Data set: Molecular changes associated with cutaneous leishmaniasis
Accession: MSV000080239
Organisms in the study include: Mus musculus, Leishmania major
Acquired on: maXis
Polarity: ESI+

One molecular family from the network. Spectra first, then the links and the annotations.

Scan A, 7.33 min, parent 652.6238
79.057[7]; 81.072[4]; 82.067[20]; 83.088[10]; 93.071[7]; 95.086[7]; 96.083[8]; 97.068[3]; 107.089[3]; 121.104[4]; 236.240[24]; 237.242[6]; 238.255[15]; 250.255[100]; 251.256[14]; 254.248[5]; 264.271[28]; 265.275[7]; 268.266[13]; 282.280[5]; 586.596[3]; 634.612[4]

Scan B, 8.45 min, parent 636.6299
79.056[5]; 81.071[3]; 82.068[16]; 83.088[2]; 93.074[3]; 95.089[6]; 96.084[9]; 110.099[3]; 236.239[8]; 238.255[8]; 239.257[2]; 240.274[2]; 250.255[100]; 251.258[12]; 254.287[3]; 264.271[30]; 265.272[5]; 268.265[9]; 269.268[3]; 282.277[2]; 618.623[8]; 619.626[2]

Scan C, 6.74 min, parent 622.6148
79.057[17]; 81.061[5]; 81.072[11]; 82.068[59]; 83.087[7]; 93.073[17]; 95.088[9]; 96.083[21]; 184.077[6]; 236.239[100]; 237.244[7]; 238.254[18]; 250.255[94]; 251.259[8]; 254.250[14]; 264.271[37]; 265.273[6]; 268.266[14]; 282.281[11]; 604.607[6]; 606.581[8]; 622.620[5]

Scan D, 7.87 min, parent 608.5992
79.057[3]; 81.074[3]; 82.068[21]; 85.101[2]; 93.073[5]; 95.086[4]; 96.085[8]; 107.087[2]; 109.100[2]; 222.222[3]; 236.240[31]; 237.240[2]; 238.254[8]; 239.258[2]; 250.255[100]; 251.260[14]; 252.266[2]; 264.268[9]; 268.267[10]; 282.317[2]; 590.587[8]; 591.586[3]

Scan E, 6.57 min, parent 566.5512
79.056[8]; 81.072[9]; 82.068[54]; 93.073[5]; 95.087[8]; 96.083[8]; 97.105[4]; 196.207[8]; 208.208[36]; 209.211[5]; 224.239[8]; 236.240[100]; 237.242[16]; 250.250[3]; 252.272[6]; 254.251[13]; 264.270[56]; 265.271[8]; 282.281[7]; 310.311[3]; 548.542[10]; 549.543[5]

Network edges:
B = D +C2H4 (28.031)
A = B +O (15.994)
C = D +CH2 (14.016)
D = E +C3H6 (42.048)

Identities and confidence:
B: Main product ions: 618.623 C41H80NO2+, 268.265 C17H34NO+, 264.271 C18H34N+, 250.255 C17H32N+, 238.255 C16H32N+, 236.239 C16H30N+. [M+H]+ of Cer 41:1;O2, C41H81NO3 (rule-based lipid annotation).
D: Fragment formulas: 264.268 C18H34N+, 250.255 C17H32N+, 238.254 C16H32N+, 236.240 C16H30N+. Likely formula C39H77NO3 ([M+H]+, ion C39H78NO3+). Likely class: Sphingolipids. (p = 0.99)
A: Ion C41H82NO4+; neutral C41H81NO4, RDBE 2; structure open.
C: Fragments are those of a ceramide. Mass fits Cer 40:1;O2, C40H79NO3, as [M+H]+. Sum composition; the individual chains are not resolved.
E: Cer 36:1;O2, C36H71NO3, [M+H]+; ceramide by its class-specific fragments.
